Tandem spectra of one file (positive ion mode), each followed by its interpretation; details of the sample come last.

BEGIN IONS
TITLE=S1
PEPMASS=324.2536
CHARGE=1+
116.0706 999 C5H10NO2+
256.1906 617 C14H26NO3+ (loss of C5H8)
188.1280 446 C9H18NO3+
324.2534 439 precursor
98.0600 319 C5H8NO+
184.1331 272 C10H18NO2+
170.1175 192 C9H16NO2+
200.1281 127 C10H18NO3+
87.0441 118 C4H7O2+
152.1068 79 C9H14NO+
186.1125 75 C9H16NO3+
182.1173 56 C10H16NO2+
81.0700 55 C6H9+
168.1017 51 C9H14NO2+
254.1750 50 C14H24NO3+ (loss of C5H10)
104.0705 45 C4H10NO2+
102.0549 41 C4H8NO2+
289.1435 41
307.1542 40
84.0809 36
95.0855 36
109.1012 35
238.1801 35
END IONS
Tentative composition C19H34NO3+. (p = 0.82). Eluted at 381 s.

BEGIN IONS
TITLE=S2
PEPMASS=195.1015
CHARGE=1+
149.0961 999 C10H13O+ (loss of CH2O2)
195.1010 642 precursor
121.1011 490
177.0909 477 C11H13O2+ (loss of H2O)
137.0960 420
135.0804 352 C9H11O+ (loss of C2H4O2)
107.0855 281 C8H11+ (loss of C3H4O3)
93.0699 244 C7H9+
135.1167 214
167.1065 190 C10H15O2+ (loss of CO)
131.0855 174 C10H11+ (loss of CH2O2 + H2O)
177.1271 166
121.0648 134 C8H9O+ (loss of C3H6O2)
153.0910 131 C9H13O2+ (loss of C2H2O)
81.0701 119 C6H9+
95.0855 97 C7H11+
159.1169 95
149.1324 93
119.0855 90 C9H11+ (loss of C2H4O3)
109.1012 86
109.0648 84 C7H9O+ (loss of C4H6O2)
163.0754 84
79.0544 84 C6H7+
95.0492 81
91.0543 79 C7H7+
123.0804 77
83.0493 76
105.0699 71 C8H9+ (loss of C3H6O3)
END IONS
Level 3: related to the [M+H]+ ion of Terrecyclic Acid, C=C1C(=O)CC2C3CCC(C(=O)O)C12CC3(C)C, with -C4H6 (-54.0470 Da). Ion C11H15O3+, neutral C11H14O3. The link is tentative. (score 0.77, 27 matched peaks). Eluted at 383 s.

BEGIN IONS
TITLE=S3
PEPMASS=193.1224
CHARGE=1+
193.1221 999 precursor
175.1116 307 C12H15O+ (loss of H2O)
133.1011 301
147.1167 295 C11H15+ (loss of CH2O2)
119.0855 264 C9H11+ (loss of C3H6O2)
161.0961 192 C11H13O+ (loss of CH4O)
105.0699 190 C8H9+ (loss of C4H8O2)
165.1273 181 C11H17O+ (loss of CO)
135.0803 167 C9H11O+ (loss of C3H6O)
151.1116 138 C10H15O+ (loss of C2H2O)
109.0647 128 C7H9O+ (loss of C5H8O)
147.0803 116 C10H11O+ (loss of C2H6O)
121.0647 109 C8H9O+ (loss of C4H8O)
107.0855 103 C8H11+ (loss of C4H6O2)
83.0492 103 C5H7O+
123.0803 97
91.0542 97 C7H7+
151.0754 93 C9H11O2+ (loss of C3H6)
133.0648 86 C9H9O+ (loss of C3H8O)
93.0699 82 C7H9+
175.0754 78
157.1011 76 C12H13+ (loss of 2 H2O)
95.0492 68 C6H7O+ (loss of C6H10O)
95.0855 57 C7H11+ (loss of C5H6O2)
111.0440 57 C6H7O2+ (loss of C6H10)
165.0909 56 C10H13O2+ (loss of C2H4)
137.0596 56 C8H9O2+ (loss of C4H8)
81.0700 55 C6H9+
END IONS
The ion is C12H17O2+. (p = 0.99). Eluted at 385 s.

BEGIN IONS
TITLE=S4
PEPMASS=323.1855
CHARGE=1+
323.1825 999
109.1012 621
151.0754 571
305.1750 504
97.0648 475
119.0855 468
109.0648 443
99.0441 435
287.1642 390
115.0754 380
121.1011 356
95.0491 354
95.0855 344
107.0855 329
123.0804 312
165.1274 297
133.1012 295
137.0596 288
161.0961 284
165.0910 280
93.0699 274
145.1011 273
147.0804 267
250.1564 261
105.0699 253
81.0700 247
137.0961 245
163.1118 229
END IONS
Unknown. Eluted at 383 s.

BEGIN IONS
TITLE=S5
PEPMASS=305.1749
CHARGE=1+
305.1753 999 precursor
287.1644 562 C18H23O3+ (loss of H2O)
247.1327 356 C15H19O3+ (loss of C3H6O)
109.1012 288
107.0855 267 C8H11+
245.1535 265 C16H21O2+ (loss of C2H4O2)
119.0854 265 C9H11+
109.0647 264 C7H9O+
287.1300 259
83.0492 244 C5H7O+
123.0804 224
269.1537 215 C18H21O2+ (loss of 2 H2O)
135.0803 214 C9H11O+
95.0855 213 C7H11+
93.0698 205 C7H9+
95.0491 198 C6H7O+
149.0961 197 C10H13O+
157.1011 196 C12H13+
187.1114 195 C13H15O+
161.0959 191 C11H13O+
145.1011 191
97.0648 190 C6H9O+
101.0597 189
159.1168 188
99.0440 186
121.1011 185
81.0700 185 C6H9+
151.0754 184 C9H11O2+
END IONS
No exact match. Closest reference: Dihydroartemisinin, CC1CCC2C(C)C(O)OC3OC4(C)CCC1C32OO4 ([M+H-2H2O]+ 249.1485), shifted by +56.0262 (+C3H4O). That gives C18H25O4+. Treat the relationship as a lead only. Possibly an in-source product of S4. Eluted at 385 s.

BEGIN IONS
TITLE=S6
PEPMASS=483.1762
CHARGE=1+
190.0862 999 C11H12NO2+
294.0972 435 C14H16NO6+
86.0965 264 C5H12N+
145.1335 217 C7H17N2O+
465.1621 148
276.0868 146 C14H14NO5+
483.1780 142 precursor
114.0914 132 C6H12NO+
234.0760 98 C12H12NO4+
439.1316 94
162.0911 85 C10H12NO+
405.1432 71 C23H21N2O5+ (loss of C2H6O3)
121.0648 48 C8H9O+
109.0648 45 C7H9O+
107.0855 43 C8H11+
131.0856 39
81.0701 38
133.1013 37
95.0492 34
286.0718 34
159.0804 34
99.0441 33
258.0762 32
135.0802 32
93.0697 31
123.0802 31
END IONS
Ion C25H27N2O8+, likely [M+H]+ of C25H26N2O8; structure open. (p = 0.95). Eluted at 387 s.

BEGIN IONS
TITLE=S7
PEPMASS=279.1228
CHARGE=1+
261.1122 999 C15H17O4+ (loss of H2O)
215.1067 883 C14H15O2+ (loss of CH2O2 + H2O)
233.1172 695 C14H17O3+ (loss of CH2O2)
243.1015 676 C15H15O3+ (loss of 2 H2O)
141.0545 577
279.1227 430 precursor
193.0493 342
149.0597 297 C9H9O2+
97.0648 280 C6H9O+
219.1015 265 C13H15O3+ (loss of C2H4O2)
187.1116 265 C13H15O+ (loss of C2H4O4)
159.1168 226 C12H15+
83.0492 209 C5H7O+
205.1221 187 C13H17O2+ (loss of C2H2O3)
261.1484 183
165.0546 181 C9H9O3+
201.0908 172
93.0699 143 C7H9+
173.0960 143 C12H13O+
99.0440 137
109.0648 135 C7H9O+
205.0857 125 C12H13O3+ (loss of C3H6O2)
219.1368 118
137.0596 118 C8H9O2+
177.0908 117 C11H13O2+
167.0702 115
145.1012 115
201.1272 110 C14H17O+ (loss of CH2O4)
END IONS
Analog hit: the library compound | CC(C(=O)O)=C1CCC2(C)CCC(=O)C(C)C2C1=O | [M+H]+ | delta +13.9793 | +O -H2. Likely C15H18O5, observed as [M+H]+. The link is tentative. Eluted at 386 s.

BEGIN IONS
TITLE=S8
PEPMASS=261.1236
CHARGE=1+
115.0753 999 C6H11O2+
229.0972 569 C13H13N2O2+ (loss of CH4O)
261.1245 542 precursor
201.1026 302 C12H13N2O+ (loss of C2H4O2)
147.0552 215 C8H7N2O+
201.1276 89
84.0809 55 C5H10N+
243.1391 54
83.0492 52 C5H7O+
215.1428 45
173.1324 43 C13H17+ (loss of CN2O3)
107.0856 40 C8H11+
147.1167 40
243.1031 39
93.0698 37
193.1223 35
173.0957 32
145.1010 32
159.0553 31
187.1115 31
END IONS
Ion C14H17N2O3+, likely [M+H]+ of C14H16N2O3; structure open. (p = 0.94). Eluted at 387 s.
Ranked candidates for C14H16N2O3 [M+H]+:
- COC(=O)CCCCn1cnc2ccccc2c1=O (in silico) (0.13)
- other (0.87)

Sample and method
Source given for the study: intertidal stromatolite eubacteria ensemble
Mass spectrometer: Q Exactive
Method: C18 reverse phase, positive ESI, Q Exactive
Site: S7
Setting: stromatolite barrage pool
Material: pool water (dissolved organic matter)
Dataset: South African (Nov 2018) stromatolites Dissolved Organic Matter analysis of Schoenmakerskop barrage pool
